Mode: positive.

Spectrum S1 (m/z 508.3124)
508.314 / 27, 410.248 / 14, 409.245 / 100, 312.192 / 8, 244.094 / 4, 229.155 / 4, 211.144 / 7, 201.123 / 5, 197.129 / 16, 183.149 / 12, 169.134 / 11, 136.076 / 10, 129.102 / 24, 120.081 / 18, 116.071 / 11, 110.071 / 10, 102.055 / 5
C25H42N5O6+; most likely C25H41N5O6 as [M+H]+. No structure assigned. RT 141 s.
Peak formulas, by exact mass: 102.055: C4H8NO2+; 110.071: C5H8N3+; 116.071: C5H10NO2+; 136.076: C8H10NO+; 169.134: C9H17N2O+; 183.149: C10H19N2O+; 197.129: C10H17N2O2+; 201.123: C9H17N2O3+; 211.144: C11H19N2O2+; 229.155: C11H21N2O3+; 244.094: C9H14N3O5+; 312.192: C15H26N3O4+; 409.245: C20H33N4O5+ (C5H9NO lost); 508.314: precursor

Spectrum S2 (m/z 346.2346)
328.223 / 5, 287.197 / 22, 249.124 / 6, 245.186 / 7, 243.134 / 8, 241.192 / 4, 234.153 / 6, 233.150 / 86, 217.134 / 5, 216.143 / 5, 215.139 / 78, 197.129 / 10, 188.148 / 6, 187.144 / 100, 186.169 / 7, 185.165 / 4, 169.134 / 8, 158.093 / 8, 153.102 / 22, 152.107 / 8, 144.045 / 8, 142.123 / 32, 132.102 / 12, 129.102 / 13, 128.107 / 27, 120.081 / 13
C16H32N3O5+; most likely C16H31N3O5 as [M+H]+. No structure assigned. RT 156 s.
Peak formulas, by exact mass: 128.107: C7H14NO+; 132.102: C6H14NO2+; 142.123: C8H16NO+; 144.045: C9H6NO+; 152.107: C9H14NO+; 153.102: C8H13N2O+; 158.093: C6H12N3O2+; 169.134: C9H17N2O+; 185.165: C10H21N2O+; 187.144: C9H19N2O2+; 197.129: C10H17N2O2+; 215.139: C10H19N2O3+; 217.134: C13H17N2O+; 233.150: C10H21N2O4+; 241.192: C13H25N2O2+; 243.134: C11H19N2O4+; 245.186: C12H25N2O3+; 287.197: C14H27N2O4+ (C2H5NO lost); 328.223: C16H30N3O4+ (H2O lost)

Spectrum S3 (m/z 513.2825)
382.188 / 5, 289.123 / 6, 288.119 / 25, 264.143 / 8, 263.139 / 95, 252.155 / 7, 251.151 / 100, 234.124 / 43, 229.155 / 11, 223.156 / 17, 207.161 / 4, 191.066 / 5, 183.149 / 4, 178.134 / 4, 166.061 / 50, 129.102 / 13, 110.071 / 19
C26H37N6O5+; most likely C26H36N6O5 as [M+H]+. No structure assigned. Class: Polypeptides. RT 138 s.
Peak formulas, by exact mass: 110.071: C5H8N3+; 166.061: C7H8N3O2+; 178.134: C10H16N3+; 183.149: C10H19N2O+; 191.066: C6H11N2O5+; 207.161: C11H19N4+; 223.156: C11H19N4O+; 229.155: C11H21N2O3+; 234.124: C12H16N3O2+; 251.151: C12H19N4O2+; 263.139: C14H19N2O3+; 382.188: C20H24N5O3+
Candidates for C26H36N6O5 [M+H]+, with the chance of each: Angiotensin I/II (5-8), CCC(C)C(N)C(=O)NC(Cc1cnc[nH]1)C(=O)N1CCCC1C(=O)NC(Cc1ccccc1)C(=O)O 0.11; CC(C)CC(N)C(=O)NC(Cc1cnc[nH]1)C(=O)N1CCCC1C(=O)NC(Cc1ccccc1)C(=O)O (in silico) 0.03; none of these 0.86

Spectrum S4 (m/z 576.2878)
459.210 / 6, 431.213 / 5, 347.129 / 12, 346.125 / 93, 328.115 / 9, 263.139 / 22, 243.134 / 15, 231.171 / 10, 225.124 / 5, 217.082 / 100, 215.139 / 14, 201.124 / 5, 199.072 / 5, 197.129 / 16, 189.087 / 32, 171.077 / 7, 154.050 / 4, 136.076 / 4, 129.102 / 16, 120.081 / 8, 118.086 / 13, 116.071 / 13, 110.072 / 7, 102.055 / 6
C24H42N5O11+; most likely C24H41N5O11 as [M+H]+. No structure assigned. Class: Carboxylic acids and derivatives. RT 130 s.
Peak formulas, by exact mass: 102.055: C4H8NO2+; 110.072: C5H8N3+; 116.071: C5H10NO2+; 118.086: C5H12NO2+; 136.076: C8H10NO+; 154.050: C7H8NO3+; 171.077: C7H11N2O3+; 189.087: C7H13N2O4+; 197.129: C10H17N2O2+; 199.072: C8H11N2O4+; 201.124: C9H17N2O3+; 215.139: C10H19N2O3+; 217.082: C8H13N2O5+; 225.124: C11H17N2O3+; 231.171: C11H23N2O3+; 243.134: C11H19N2O4+; 263.139: C14H19N2O3+; 328.115: C13H18N3O7+; 346.125: C13H20N3O8+; 431.213: C18H31N4O8+; 459.210: C19H31N4O9+

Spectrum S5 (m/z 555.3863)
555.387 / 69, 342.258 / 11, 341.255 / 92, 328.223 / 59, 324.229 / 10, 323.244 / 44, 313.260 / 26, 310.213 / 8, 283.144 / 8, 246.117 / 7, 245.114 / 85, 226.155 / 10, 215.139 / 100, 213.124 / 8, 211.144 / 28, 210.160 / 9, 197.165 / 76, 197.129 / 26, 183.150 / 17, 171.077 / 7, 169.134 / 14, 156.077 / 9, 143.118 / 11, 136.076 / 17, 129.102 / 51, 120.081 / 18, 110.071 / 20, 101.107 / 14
C27H51N6O6+; most likely C27H50N6O6 as [M+H]+. No structure assigned. RT 140 s.
Peak formulas, by exact mass: 101.107: C5H13N2+; 110.071: C5H8N3+; 136.076: C8H10NO+; 143.118: C7H15N2O+; 156.077: C6H10N3O2+; 169.134: C9H17N2O+; 171.077: C7H11N2O3+; 183.150: C10H19N2O+; 197.129: C10H17N2O2+; 197.165: C11H21N2O+; 210.160: C11H20N3O+; 211.144: C11H19N2O2+; 213.124: C10H17N2O3+; 215.139: C10H19N2O3+; 226.155: C11H20N3O2+; 245.114: C10H17N2O5+; 283.144: C17H19N2O2+; 310.213: C16H28N3O3+; 313.260: C16H33N4O2+; 324.229: C17H30N3O3+; 328.223: C16H30N3O4+; 341.255: C17H33N4O3+; 555.387: precursor

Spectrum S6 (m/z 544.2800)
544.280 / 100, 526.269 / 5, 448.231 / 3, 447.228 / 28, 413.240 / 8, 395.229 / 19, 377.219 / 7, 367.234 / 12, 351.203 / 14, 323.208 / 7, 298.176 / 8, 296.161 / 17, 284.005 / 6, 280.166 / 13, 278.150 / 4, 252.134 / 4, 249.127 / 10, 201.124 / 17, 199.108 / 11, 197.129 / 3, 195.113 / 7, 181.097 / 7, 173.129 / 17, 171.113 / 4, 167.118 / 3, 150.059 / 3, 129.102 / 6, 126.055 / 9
C24H42N5O7S+; most likely C24H41N5O7S as [M+H]+. No structure assigned. Class: Polypeptides. RT 130 s.
Peak formulas, by exact mass: 126.055: C6H8NO2+; 150.059: C5H12NO2S+; 167.118: C9H15N2O+; 171.113: C8H15N2O2+; 173.129: C8H17N2O2+; 181.097: C9H13N2O2+; 195.113: C10H15N2O2+; 197.129: C10H17N2O2+; 199.108: C9H15N2O3+; 201.124: C9H17N2O3+; 252.134: C12H18N3O3+; 278.150: C14H20N3O3+; 280.166: C14H22N3O3+; 296.161: C14H22N3O4+; 298.176: C14H24N3O4+; 351.203: C17H27N4O4+; 367.234: C18H31N4O4+; 377.219: C19H29N4O4+; 395.229: C19H31N4O5+; 413.240: C19H33N4O6+; 447.228: C19H35N4O6S+ (C5H7NO lost); 526.269: C24H40N5O6S+ (H2O lost); 544.280: precursor
Candidates for C24H41N5O7S [M+H]+, with the chance of each: CSCCC(NC(=O)C(NC(=O)C(NC(=O)C1CCCN1C(=O)C1CCCN1)C(C)O)C(C)C)C(=O)O (in silico) 0.17; none of these 0.83

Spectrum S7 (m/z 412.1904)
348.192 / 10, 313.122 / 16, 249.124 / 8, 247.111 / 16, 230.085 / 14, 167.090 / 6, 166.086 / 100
C19H30N3O5S+; most likely C19H29N3O5S as [M+H]+. No structure assigned. Class: Polypeptides. RT 142 s.
Peak formulas, by exact mass: 166.086: C9H12NO2+; 230.085: C10H16NO3S+; 249.124: C13H17N2O3+; 313.122: C14H21N2O4S+ (C5H9NO lost); 348.192: C18H26N3O4+ (CH4OS lost)
Candidates for C19H29N3O5S [M+H]+, with the chance of each: CC(C)C(N)C(=O)NC(CCS(C)=O)C(=O)NC(Cc1ccccc1)C(=O)O (in silico) 0.10; none of these 0.90

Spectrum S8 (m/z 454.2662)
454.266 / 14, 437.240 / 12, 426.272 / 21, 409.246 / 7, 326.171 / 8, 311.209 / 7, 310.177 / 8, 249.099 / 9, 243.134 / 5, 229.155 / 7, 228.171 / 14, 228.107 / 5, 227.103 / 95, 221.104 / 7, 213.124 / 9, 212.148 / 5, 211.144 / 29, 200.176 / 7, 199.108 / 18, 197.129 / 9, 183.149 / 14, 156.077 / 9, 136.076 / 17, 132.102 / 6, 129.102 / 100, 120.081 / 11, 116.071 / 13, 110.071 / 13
C21H36N5O6+; most likely C21H35N5O6 as [M+H]+. No structure assigned. Class: Carboxylic acids and derivatives. RT 137 s.
Peak formulas, by exact mass: 110.071: C5H8N3+; 116.071: C5H10NO2+; 132.102: C6H14NO2+; 136.076: C8H10NO+; 156.077: C6H10N3O2+; 183.149: C10H19N2O+; 197.129: C10H17N2O2+; 199.108: C9H15N2O3+; 200.176: C10H22N3O+; 211.144: C11H19N2O2+; 213.124: C10H17N2O3+; 221.104: C10H13N4O2+; 227.103: C10H15N2O4+; 228.171: C11H22N3O2+; 229.155: C11H21N2O3+; 243.134: C11H19N2O4+; 249.099: C11H13N4O3+; 310.177: C15H24N3O4+; 311.209: C15H27N4O3+; 326.171: C15H24N3O5+; 409.246: C20H33N4O5+ (CH3NO lost); 426.272: C20H36N5O5+ (CO lost); 437.240: C21H33N4O6+ (NH3 lost); 454.266: precursor
Candidates for C21H35N5O6 [M+H]+, with the chance of each: CC(C)C1NC(=O)C(CCCCN)NC(=O)C(CCC(=O)O)NC(=O)C2CCCN2C1=O (in silico) 0.08; CC(C)C1NC(=O)C(CCC(=O)O)NC(=O)C2CCCN2C(=O)C(CCCCN)NC1=O (in silico) 0.05; none of these 0.87

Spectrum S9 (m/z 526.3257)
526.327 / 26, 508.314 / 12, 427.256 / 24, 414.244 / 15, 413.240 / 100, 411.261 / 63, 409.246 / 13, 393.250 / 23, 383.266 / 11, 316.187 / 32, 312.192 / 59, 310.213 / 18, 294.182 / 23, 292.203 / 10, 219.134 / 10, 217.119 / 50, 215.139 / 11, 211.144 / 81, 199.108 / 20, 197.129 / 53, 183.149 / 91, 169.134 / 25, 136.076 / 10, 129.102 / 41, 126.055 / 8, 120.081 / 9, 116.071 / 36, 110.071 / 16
C25H44N5O7+; most likely C25H43N5O7 as [M+H]+. No structure assigned. Class: Polypeptides. RT 136 s.
Peak formulas, by exact mass: 110.071: C5H8N3+; 116.071: C5H10NO2+; 126.055: C6H8NO2+; 136.076: C8H10NO+; 169.134: C9H17N2O+; 183.149: C10H19N2O+; 197.129: C10H17N2O2+; 199.108: C9H15N2O3+; 211.144: C11H19N2O2+; 215.139: C10H19N2O3+; 217.119: C9H17N2O4+; 219.134: C9H19N2O4+; 292.203: C16H26N3O2+; 294.182: C15H24N3O3+; 310.213: C16H28N3O3+; 312.192: C15H26N3O4+; 316.187: C14H26N3O5+; 383.266: C19H35N4O4+; 393.250: C20H33N4O4+; 409.246: C20H33N4O5+; 411.261: C20H35N4O5+; 413.240: C19H33N4O6+; 427.256: C20H35N4O6+ (C5H9NO lost); 508.314: C25H42N5O6+ (H2O lost); 526.327: precursor

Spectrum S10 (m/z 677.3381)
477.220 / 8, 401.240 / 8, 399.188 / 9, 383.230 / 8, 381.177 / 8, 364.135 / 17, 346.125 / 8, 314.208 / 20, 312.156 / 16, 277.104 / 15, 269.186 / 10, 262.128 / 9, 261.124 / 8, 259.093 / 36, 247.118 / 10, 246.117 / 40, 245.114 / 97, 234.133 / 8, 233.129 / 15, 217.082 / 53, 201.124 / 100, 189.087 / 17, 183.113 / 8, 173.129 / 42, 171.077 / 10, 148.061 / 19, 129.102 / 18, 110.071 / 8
C28H49N6O13+; most likely C28H48N6O13 as [M+H]+. No structure assigned. RT 136 s.
Peak formulas, by exact mass: 110.071: C5H8N3+; 148.061: C5H10NO4+; 171.077: C7H11N2O3+; 173.129: C8H17N2O2+; 183.113: C9H15N2O2+; 189.087: C7H13N2O4+; 201.124: C9H17N2O3+; 217.082: C8H13N2O5+; 233.129: C13H17N2O2+; 245.114: C10H17N2O5+; 259.093: C10H15N2O6+; 261.124: C14H17N2O3+; 269.186: C14H25N2O3+; 277.104: C10H17N2O7+; 312.156: C14H22N3O5+; 314.208: C15H28N3O4+; 346.125: C13H20N3O8+; 364.135: C13H22N3O9+; 383.230: C18H31N4O5+; 401.240: C18H33N4O6+; 477.220: C19H33N4O10+

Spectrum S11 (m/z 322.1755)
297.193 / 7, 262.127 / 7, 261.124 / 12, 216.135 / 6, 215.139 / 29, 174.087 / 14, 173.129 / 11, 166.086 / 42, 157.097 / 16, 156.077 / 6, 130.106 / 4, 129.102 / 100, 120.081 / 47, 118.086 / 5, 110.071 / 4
C16H24N3O4+; most likely C16H23N3O4 as [M+H]+. No structure assigned. RT 141 s.
Peak formulas, by exact mass: 110.071: C5H8N3+; 118.086: C5H12NO2+; 156.077: C6H10N3O2+; 157.097: C7H13N2O2+; 166.086: C9H12NO2+; 173.129: C8H17N2O2+; 174.087: C6H12N3O3+; 215.139: C10H19N2O3+; 216.135: C9H18N3O3+; 261.124: C14H17N2O3+ (C2H7NO lost)

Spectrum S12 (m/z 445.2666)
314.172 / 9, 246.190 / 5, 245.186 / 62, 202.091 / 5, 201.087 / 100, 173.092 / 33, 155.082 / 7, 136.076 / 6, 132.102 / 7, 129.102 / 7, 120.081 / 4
C20H37N4O7+; most likely C20H36N4O7 as [M+H]+. No structure assigned. RT 154 s.
Peak formulas, by exact mass: 132.102: C6H14NO2+; 136.076: C8H10NO+; 155.082: C7H11N2O2+; 173.092: C7H13N2O3+; 201.087: C8H13N2O4+; 245.186: C12H25N2O3+; 314.172: C14H24N3O5+

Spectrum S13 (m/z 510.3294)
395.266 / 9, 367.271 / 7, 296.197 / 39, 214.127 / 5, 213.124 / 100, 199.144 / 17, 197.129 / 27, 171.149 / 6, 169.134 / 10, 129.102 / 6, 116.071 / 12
C25H44N5O6+; most likely C25H43N5O6 as [M+H]+. No structure assigned. Class: Polypeptides. RT 155 s.
Peak formulas, by exact mass: 116.071: C5H10NO2+; 169.134: C9H17N2O+; 171.149: C9H19N2O+; 197.129: C10H17N2O2+; 199.144: C10H19N2O2+; 213.124: C10H17N2O3+; 296.197: C15H26N3O3+; 367.271: C19H35N4O3+; 395.266: C20H35N4O4+
Candidates for C25H43N5O6 [M+H]+, with the chance of each: CC(C)C(N)C(=O)NC(C(=O)NC(C(=O)N1CCCC1C(=O)N1CCCC1C(=O)O)C(C)C)C(C)C 0.49; CC(C)C(N)C(=O)NC(C(=O)N1CCCC1C(=O)NC(C(=O)N1CCCC1C(=O)O)C(C)C)C(C)C 0.03; none of these 0.48

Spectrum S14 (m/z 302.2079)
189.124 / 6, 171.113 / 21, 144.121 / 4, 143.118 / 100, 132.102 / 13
C14H28N3O4+; most likely C14H27N3O4 as [M+H]+. No structure assigned. RT 150 s.
Peak formulas, by exact mass: 132.102: C6H14NO2+; 143.118: C7H15N2O+; 171.113: C8H15N2O2+; 189.124: C8H17N2O3+
Candidates for C14H27N3O4 [M+H]+, with the chance of each: Gly-Leu-Leu, CC(C)CC(NC(=O)C(CC(C)C)NC(=O)CN)C(=O)O 0.07; Gly-Leu-Ile, CCC(C)C(NC(=O)C(CC(C)C)NC(=O)CN)C(=O)O 0.06; CC(C)CC(N)C(=O)NCC(=O)NC(CC(C)C)C(=O)O 0.05; none of these 0.82

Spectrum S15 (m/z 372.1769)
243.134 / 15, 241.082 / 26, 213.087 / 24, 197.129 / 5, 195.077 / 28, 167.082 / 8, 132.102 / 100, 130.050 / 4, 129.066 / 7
C16H26N3O7+; most likely C16H25N3O7 as [M+H]+. No structure assigned. RT 137 s.
Peak formulas, by exact mass: 129.066: C5H9N2O2+; 130.050: C5H8NO3+; 132.102: C6H14NO2+; 167.082: C8H11N2O2+; 195.077: C9H11N2O3+; 197.129: C10H17N2O2+; 213.087: C9H13N2O4+; 241.082: C10H13N2O5+; 243.134: C11H19N2O4+
Candidates, with the chance of each: Glu-Glu-Ile, CCC(C)C(NC(=O)C(CCC(=O)O)NC(=O)C(N)CCC(=O)O)C(=O)O as [M+H-H2O]+ 0.05; Glu-Glu-Leu, CC(C)CC(NC(=O)C(CCC(=O)O)NC(=O)C(N)CCC(=O)O)C(=O)O as [M+H-H2O]+ 0.04; CCC(C)C(NC(=O)C(CCC(=O)O)NC(=O)C1CCC(=O)N1)C(=O)O as [M+H]+ (in silico) 0.04; none of these 0.87

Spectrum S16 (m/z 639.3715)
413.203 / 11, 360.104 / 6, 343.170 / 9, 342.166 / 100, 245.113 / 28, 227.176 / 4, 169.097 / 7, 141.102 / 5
C30H51N6O9+; most likely C30H50N6O9 as [M+H]+. No structure assigned. Class: Polypeptides. RT 142 s.
Peak formulas, by exact mass: 141.102: C7H13N2O+; 169.097: C8H13N2O2+; 227.176: C12H23N2O2+; 245.113: C10H17N2O5+; 342.166: C15H24N3O6+; 360.104: C13H18N3O9+; 413.203: C18H29N4O7+

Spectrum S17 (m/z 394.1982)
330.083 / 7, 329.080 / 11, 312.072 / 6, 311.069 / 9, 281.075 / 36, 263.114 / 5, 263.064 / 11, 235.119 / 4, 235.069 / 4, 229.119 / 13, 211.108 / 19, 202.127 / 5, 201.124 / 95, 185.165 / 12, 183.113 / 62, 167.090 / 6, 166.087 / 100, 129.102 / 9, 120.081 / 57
C19H28N3O6+; most likely C19H27N3O6 as [M+H]+. No structure assigned. Class: Polypeptides. RT 136 s.
Peak formulas, by exact mass: 166.087: C9H12NO2+; 183.113: C9H15N2O2+; 185.165: C10H21N2O+; 201.124: C9H17N2O3+; 211.108: C10H15N2O3+; 229.119: C10H17N2O4+
Candidates for C19H27N3O6 [M+H]+, with the chance of each: Glu-Val-Phe, CC(C)C(NC(=O)C(N)CCC(=O)O)C(=O)NC(Cc1ccccc1)C(=O)O 0.11; none of these 0.89

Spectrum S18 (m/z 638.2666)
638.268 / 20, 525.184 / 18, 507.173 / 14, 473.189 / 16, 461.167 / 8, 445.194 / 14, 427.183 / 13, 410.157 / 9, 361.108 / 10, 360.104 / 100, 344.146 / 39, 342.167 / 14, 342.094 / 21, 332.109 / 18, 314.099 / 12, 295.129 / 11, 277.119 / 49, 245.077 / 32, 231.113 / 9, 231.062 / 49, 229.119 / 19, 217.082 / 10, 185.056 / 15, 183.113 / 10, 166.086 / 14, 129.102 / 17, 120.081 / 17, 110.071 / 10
C28H40N5O12+; most likely C28H39N5O12 as [M+H]+. No structure assigned. Class: Carboxylic acids and derivatives. RT 147 s.
Peak formulas, by exact mass: 110.071: C5H8N3+; 166.086: C9H12NO2+; 183.113: C9H15N2O2+; 185.056: C7H9N2O4+; 217.082: C8H13N2O5+; 229.119: C10H17N2O4+; 231.062: C8H11N2O6+; 231.113: C13H15N2O2+; 245.077: C9H13N2O6+; 277.119: C14H17N2O4+; 295.129: C14H19N2O5+; 314.099: C12H16N3O7+; 342.094: C13H16N3O8+; 342.167: C15H24N3O6+; 344.146: C14H22N3O7+; 360.104: C13H18N3O9+; 410.157: C18H24N3O8+; 445.194: C18H29N4O9+; 473.189: C19H29N4O10+; 507.173: C22H27N4O10+; 525.184: C22H29N4O11+; 638.268: precursor

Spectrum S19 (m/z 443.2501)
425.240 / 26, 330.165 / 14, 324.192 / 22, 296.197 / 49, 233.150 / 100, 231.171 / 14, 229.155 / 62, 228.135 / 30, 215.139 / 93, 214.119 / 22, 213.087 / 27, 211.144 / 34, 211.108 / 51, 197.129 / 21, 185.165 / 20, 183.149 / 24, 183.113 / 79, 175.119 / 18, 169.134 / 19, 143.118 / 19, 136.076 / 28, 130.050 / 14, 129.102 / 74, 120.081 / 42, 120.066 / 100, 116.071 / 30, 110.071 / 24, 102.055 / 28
C20H35N4O7+; most likely C20H34N4O7 as [M+H]+. No structure assigned. RT 143 s.
Peak formulas, by exact mass: 102.055: C4H8NO2+; 110.071: C5H8N3+; 116.071: C5H10NO2+; 130.050: C5H8NO3+; 136.076: C8H10NO+; 143.118: C7H15N2O+; 169.134: C9H17N2O+; 175.119: C6H15N4O2+; 183.113: C9H15N2O2+; 183.149: C10H19N2O+; 185.165: C10H21N2O+; 197.129: C10H17N2O2+; 211.108: C10H15N2O3+; 211.144: C11H19N2O2+; 213.087: C9H13N2O4+; 214.119: C9H16N3O3+; 215.139: C10H19N2O3+; 228.135: C10H18N3O3+; 229.155: C11H21N2O3+; 231.171: C11H23N2O3+; 233.150: C10H21N2O4+; 296.197: C15H26N3O3+; 324.192: C16H26N3O4+; 425.240: C20H33N4O6+ (H2O lost)

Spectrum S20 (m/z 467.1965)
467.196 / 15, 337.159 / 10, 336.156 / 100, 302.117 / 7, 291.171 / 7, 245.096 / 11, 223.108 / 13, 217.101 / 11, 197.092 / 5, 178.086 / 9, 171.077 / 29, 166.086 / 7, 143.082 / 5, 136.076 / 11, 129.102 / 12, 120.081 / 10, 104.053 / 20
C21H31N4O6S+; most likely C21H30N4O6S as [M+H]+. No structure assigned. Class: Carboxylic acids and derivatives. RT 155 s.
Peak formulas, by exact mass: 104.053: C4H10NS+; 136.076: C8H10NO+; 143.082: C6H11N2O2+; 166.086: C9H12NO2+; 171.077: C7H11N2O3+; 178.086: C10H12NO2+; 197.092: C9H13N2O3+; 223.108: C11H15N2O3+; 291.171: C16H23N2O3+; 336.156: C16H22N3O5+; 467.196: precursor
Candidates for C21H30N4O6S [M+H]+, with the chance of each: CSCCC(N)C(=O)N1CC(O)CC1C(=O)NCC(=O)NC(Cc1ccccc1)C(=O)O (in silico) 0.17; none of these 0.83

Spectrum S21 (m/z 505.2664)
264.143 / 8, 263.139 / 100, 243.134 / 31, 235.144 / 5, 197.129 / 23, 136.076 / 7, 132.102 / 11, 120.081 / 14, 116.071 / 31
Ion formula C25H37N4O7+; adduct and structure open. RT 131 s.
Peak formulas, by exact mass: 116.071: C5H10NO2+; 132.102: C6H14NO2+; 136.076: C8H10NO+; 197.129: C10H17N2O2+; 235.144: C13H19N2O2+; 243.134: C11H19N2O4+; 263.139: C14H19N2O3+

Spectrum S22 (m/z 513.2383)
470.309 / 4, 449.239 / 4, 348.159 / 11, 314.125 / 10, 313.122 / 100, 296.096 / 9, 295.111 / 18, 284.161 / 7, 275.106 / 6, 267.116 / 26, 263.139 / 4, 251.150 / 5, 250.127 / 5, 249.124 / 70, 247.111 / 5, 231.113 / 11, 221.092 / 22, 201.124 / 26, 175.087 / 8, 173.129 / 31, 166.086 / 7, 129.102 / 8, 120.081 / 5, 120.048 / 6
C23H37N4O7S+; most likely C23H36N4O7S as [M+H]+. No structure assigned. RT 154 s.
Peak formulas, by exact mass: 120.048: C4H10NOS+; 166.086: C9H12NO2+; 173.129: C8H17N2O2+; 175.087: C10H11N2O+; 201.124: C9H17N2O3+; 221.092: C11H13N2O3+; 231.113: C13H15N2O2+; 249.124: C13H17N2O3+; 251.150: C12H19N4O2+; 263.139: C14H19N2O3+; 284.161: C13H22N3O4+; 295.111: C14H19N2O3S+; 296.096: C14H18NO4S+; 313.122: C14H21N2O4S+; 449.239: C22H33N4O6+ (CH4OS lost)

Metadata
Source: Pseudomonas sp. GV054
Acquired on: Q Exactive
Sample metadata: strain: Pseudomonas sp. GV054; extract: methanol-water (1:1); method: C18 reverse phase, positive mode, Q Exactive; medium: R2A; material: culture supernatant
Dataset: Populus trees 153 microbial isolates
